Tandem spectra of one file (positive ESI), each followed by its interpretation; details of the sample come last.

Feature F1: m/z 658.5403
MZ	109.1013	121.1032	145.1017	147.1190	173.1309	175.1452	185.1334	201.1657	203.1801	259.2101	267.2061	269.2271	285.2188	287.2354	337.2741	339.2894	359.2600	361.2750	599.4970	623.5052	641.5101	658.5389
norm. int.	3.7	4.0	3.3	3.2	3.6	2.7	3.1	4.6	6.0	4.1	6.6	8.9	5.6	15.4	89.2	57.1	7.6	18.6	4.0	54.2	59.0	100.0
ann	C8H13+	-	-	-	-	-	-	-	C15H23+	-	-	C20H29+	-	-	C21H37O3+	C21H39O3+	C23H35O3+	C23H37O3+	-	C41H67O4+ (H2O + NH3 lost)	-	C41H72NO5+ (precursor)
Best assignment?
diacylglycerol; DG 38:6; C41H68O5; [M+NH4]+. Retention time: 7.2 min.

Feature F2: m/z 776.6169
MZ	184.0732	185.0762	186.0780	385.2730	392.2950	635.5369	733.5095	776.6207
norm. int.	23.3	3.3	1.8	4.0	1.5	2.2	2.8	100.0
ann	C5H15NO4P+	-	-	-	-	C36H76O6P+	-	C43H87NO8P+ (precursor)
Identity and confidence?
[M+H]+ of PC 35:0, C43H86NO8P (rule-based lipid annotation). Retention time: 7.3 min.

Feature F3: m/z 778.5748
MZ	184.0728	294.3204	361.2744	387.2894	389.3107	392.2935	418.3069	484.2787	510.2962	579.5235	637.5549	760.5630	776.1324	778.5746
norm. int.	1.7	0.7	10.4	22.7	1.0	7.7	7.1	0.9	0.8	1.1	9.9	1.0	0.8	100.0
ann	C5H15NO4P+	-	C23H37O3+	C25H39O3+	-	-	C22H45NO4P+	-	-	-	-	C45H79NO6P+ (H2O lost)	-	C45H81NO7P+ (precursor)
Best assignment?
Composition C45H81NO7P+; not identified further. Likely class: Glycerophospholipids. Confidence 1.00. Retention time: 7.3 min.

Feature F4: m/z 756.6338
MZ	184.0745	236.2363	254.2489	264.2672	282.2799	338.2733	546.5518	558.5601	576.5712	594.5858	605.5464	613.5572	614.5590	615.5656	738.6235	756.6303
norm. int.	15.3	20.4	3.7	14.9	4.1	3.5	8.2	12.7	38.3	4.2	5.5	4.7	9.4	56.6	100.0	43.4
ann	-	C16H30N+	-	-	C18H36NO+	-	-	C38H72NO+	C38H74NO2+	C38H76NO3+	-	C41H73O3+	-	-	C44H84NO7+ (H2O lost)	C44H86NO8+ (precursor)
Which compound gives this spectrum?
Ion C44H86NO8+, likely [M+H]+ of C44H85NO8; structure open. Likely class: Sphingolipids. Confidence 0.98. Retention time: 7.4 min.

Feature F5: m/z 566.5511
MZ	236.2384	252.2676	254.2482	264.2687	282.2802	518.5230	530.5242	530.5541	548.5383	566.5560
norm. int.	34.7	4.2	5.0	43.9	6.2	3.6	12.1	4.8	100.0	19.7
ann	C16H30N+	C17H34N+	C16H32NO+	C18H34N+	C18H36NO+	-	-	-	C36H70NO2+ (H2O lost)	C36H72NO3+ (precursor)
What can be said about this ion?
ceramide; Cer 36:1;O2; C36H71NO3; [M+H]+. Retention time: 7.5 min.

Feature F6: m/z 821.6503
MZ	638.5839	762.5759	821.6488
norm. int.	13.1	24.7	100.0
ann	C41H77NNaO2+	C43H82NNaO6P+ (C3H9N lost)	C46H91N2NaO6P+ (precursor)
Identity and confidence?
Ion C46H91N2NaO6P+, likely [M+Na]+ of C46H91N2O6P; structure open. Likely class: Sphingolipids. Confidence 0.98. Retention time: 7.5 min.

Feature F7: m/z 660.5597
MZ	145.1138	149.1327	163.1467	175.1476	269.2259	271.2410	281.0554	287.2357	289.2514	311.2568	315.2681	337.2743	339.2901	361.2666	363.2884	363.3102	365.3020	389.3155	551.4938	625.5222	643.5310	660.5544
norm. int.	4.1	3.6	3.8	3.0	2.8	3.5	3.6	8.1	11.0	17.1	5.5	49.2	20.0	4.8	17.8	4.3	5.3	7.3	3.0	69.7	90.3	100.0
ann	-	C11H17+	-	-	-	-	-	C20H31O+	C20H33O+	C19H35O3+	C22H35O+	C21H37O3+	C21H39O3+	-	C23H39O3+	C20H43O5+	-	-	-	C41H69O4+ (H2O + NH3 lost)	C41H71O5+ (NH3 lost)	C41H74NO5+ (precursor)
Best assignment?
Ion C41H74NO5+, likely [M+NH4]+ of C41H70O5; structure open. Likely class: Glycerolipids. Confidence 0.97. Retention time: 7.5 min.

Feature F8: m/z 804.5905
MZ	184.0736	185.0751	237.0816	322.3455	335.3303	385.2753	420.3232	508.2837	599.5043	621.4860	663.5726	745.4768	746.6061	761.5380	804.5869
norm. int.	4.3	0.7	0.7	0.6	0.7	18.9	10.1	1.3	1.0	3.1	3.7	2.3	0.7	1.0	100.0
ann	C5H15NO4P+	-	-	-	-	C25H37O3+	C22H47NO4P+	C27H43NO6P+	C39H67O4+	-	C45H75O3+	-	-	-	C47H83NO7P+ (precursor)
What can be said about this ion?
Composition C47H83NO7P+; not identified further. Likely class: Glycerophospholipids. Confidence 0.95. Retention time: 7.7 min.

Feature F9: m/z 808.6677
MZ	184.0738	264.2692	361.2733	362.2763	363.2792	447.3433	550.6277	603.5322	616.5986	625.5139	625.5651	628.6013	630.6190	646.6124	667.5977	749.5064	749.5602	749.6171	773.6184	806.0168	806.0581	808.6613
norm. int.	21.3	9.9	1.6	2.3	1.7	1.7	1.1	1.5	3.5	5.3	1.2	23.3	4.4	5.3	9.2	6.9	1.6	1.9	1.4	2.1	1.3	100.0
ann	-	C18H34N+	C23H37O3+	-	-	-	C38H80N+	C39H71O4+	C45H76+•	-	-	C42H78NO2+	C42H80NO2+	C42H80NO3+	-	-	-	-	-	-	-	C48H90NO8+ (precursor)
Best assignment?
hexosylceramide; HexCer 18:1;O2/24:2; C48H89NO8; [M+H]+. Retention time: 7.8 min.

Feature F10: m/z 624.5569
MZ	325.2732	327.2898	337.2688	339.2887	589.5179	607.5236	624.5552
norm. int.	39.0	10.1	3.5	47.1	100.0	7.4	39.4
ann	C20H37O3+	C20H39O3+	-	C21H39O3+	C38H69O4+ (H2O + NH3 lost)	-	C38H74NO5+ (precursor)
Best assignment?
DG 17:1_18:1, C38H70O5, [M+NH4]+; diacylglycerol by its class-specific fragments. Retention time: 7.8 min.

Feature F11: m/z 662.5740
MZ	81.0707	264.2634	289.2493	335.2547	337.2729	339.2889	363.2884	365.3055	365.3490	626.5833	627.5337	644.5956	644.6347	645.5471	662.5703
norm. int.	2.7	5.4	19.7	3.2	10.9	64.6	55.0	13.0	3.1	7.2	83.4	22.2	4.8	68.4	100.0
ann	-	-	-	-	C21H37O3+	C21H39O3+	C23H39O3+	C23H41O3+	-	-	C41H71O4+ (H2O + NH3 lost)	-	-	C41H73O5+ (NH3 lost)	C41H76NO5+ (precursor)
Identity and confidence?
Fragments are those of a diacylglycerol. Mass fits DG 18:1_20:3, C41H72O5, as [M+NH4]+. Retention time: 7.8 min.

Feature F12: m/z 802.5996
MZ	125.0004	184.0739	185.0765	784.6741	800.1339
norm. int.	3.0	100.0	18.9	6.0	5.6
ann	-	C5H15NO4P+	-	-	-
What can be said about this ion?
[M+H]+ of PC 36:2;O, C44H84NO9P. Confidence 0.91. Retention time: 7.9 min.

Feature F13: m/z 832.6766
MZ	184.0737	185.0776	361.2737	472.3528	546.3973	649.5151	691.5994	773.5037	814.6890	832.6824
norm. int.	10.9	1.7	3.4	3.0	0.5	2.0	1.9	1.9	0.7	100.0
ann	C5H15NO4P+	-	C23H37O3+	C26H51NO4P+	-	C36H74O7P+	C40H84O6P+	-	-	C47H95NO8P+ (precursor)
Which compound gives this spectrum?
Lipid: PC 39:0 (C47H94NO8P, [M+H]+). Retention time: 7.9 min.

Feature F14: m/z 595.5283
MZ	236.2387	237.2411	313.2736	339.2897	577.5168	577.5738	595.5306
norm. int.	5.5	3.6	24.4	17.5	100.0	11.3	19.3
ann	-	-	C19H37O3+	C21H39O3+	C37H69O4+ (H2O lost)	-	C37H71O5+ (precursor)
Best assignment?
Ion C37H71O5+, likely [M+H]+ of C37H70O5; structure open. Likely class: Glycerolipids. Confidence 0.99. Retention time: 8.0 min.

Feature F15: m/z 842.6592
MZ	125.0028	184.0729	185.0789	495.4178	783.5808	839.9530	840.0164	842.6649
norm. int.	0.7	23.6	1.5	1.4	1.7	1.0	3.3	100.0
ann	-	C5H15NO4P+	-	C27H60O5P+	-	-	-	C48H93NO8P+ (precursor)
Annotation?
[M+H]+ of PC 40:2, C48H92NO8P (rule-based lipid annotation). Retention time: 8.0 min.

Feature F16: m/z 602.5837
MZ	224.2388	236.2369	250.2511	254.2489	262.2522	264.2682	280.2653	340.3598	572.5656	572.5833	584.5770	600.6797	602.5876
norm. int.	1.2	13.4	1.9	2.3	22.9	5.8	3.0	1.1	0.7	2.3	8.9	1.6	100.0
ann	C15H30N+	C16H30N+	-	C16H32NO+	C18H32N+	C18H34N+	C18H34NO+	C22H46NO+	-	-	C40H74NO+ (H2O lost)	-	C40H76NO2+ (precursor)
Annotation?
Composition C40H76NO2+; not identified further. Confidence 1.00. Retention time: 8.0 min.

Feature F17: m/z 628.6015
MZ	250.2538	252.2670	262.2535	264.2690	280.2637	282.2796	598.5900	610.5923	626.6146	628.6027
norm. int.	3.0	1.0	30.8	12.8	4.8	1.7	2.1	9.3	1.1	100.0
ann	C17H32N+	-	C18H32N+	C18H34N+	C18H34NO+	C18H36NO+	C41H76NO+ (CH2O lost)	C42H76NO+ (H2O lost)	-	C42H78NO2+ (precursor)
Best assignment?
Composition C42H78NO2+; not identified further. Confidence 1.00. Retention time: 8.1 min.

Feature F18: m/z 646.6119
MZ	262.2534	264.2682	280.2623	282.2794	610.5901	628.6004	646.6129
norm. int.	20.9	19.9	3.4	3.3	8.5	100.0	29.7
ann	C18H32N+	C18H34N+	-	-	C42H76NO+ (2 H2O lost)	C42H78NO2+ (H2O lost)	C42H80NO3+ (precursor)
Best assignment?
Composition C42H80NO3+; not identified further. Likely class: Sphingolipids. Confidence 0.99. Retention time: 8.1 min.

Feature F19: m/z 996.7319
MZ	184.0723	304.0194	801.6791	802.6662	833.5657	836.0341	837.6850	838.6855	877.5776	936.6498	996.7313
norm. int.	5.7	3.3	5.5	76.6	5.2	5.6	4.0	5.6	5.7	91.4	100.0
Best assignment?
[M+Na]+ of Hex2Cer 42:1;O2, C54H103NO13. This ion alone may not settle the call. Confidence 0.93. Retention time: 8.2 min.

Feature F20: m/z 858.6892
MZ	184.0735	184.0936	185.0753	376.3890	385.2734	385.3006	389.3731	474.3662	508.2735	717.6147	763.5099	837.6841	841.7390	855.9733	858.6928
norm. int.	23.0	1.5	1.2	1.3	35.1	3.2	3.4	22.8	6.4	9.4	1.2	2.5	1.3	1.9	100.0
ann	C5H15NO4P+	-	-	-	-	-	-	-	-	C42H86O6P+	-	-	-	-	C49H97NO8P+ (precursor)
What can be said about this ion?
Fragments are those of a phosphatidylcholine. Mass fits PC 41:1, C49H96NO8P, as [M+H]+. Only the total of carbons and double bonds is known. Retention time: 8.2 min.

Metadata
Species named by the depositors: Homo sapiens/Rattus norvegicus
Method: QTOF positive mode
Project: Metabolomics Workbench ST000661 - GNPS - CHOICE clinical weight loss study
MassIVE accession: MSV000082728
